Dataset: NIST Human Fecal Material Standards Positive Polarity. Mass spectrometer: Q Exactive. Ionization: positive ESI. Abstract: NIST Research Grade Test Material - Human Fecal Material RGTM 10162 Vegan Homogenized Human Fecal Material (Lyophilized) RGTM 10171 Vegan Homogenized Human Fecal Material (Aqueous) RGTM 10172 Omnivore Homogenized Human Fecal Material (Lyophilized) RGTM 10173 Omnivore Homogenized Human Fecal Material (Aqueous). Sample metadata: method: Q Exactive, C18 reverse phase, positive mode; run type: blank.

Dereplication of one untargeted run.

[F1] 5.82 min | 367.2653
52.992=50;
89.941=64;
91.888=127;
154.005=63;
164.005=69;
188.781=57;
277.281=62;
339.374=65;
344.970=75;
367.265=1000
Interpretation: Not annotated.

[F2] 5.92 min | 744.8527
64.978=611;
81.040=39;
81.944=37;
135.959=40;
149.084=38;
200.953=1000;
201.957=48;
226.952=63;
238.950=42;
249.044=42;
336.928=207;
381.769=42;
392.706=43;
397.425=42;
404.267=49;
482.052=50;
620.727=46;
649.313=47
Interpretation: No confident match or formula.

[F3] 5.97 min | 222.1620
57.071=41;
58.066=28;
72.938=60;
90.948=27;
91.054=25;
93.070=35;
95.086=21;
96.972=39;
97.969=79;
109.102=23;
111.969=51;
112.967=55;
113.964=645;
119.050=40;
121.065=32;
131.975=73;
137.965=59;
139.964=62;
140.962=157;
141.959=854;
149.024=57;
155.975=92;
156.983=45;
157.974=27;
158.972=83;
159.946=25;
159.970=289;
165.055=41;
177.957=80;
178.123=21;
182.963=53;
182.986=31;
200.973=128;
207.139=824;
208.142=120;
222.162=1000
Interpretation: Unknown.

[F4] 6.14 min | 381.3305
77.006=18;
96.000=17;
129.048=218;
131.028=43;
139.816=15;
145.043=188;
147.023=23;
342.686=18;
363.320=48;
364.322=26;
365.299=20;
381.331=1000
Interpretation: No annotation.

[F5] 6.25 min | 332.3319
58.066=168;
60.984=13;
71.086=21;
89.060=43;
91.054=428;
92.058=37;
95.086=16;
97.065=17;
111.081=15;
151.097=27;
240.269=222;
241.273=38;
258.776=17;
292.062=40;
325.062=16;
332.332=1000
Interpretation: [M]+ of C23H42N: Benzyl-dimethyl-tetradecylammonium, CCCCCCCCCCCCCC[N+](C)(C)Cc1ccccc1, or an isomer much like it. (p = 0.95).
Possible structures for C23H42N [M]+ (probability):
Benzyl-dimethyl-tetradecylammonium, CCCCCCCCCCCCCC[N+](C)(C)Cc1ccccc1: 95%
other: 5%
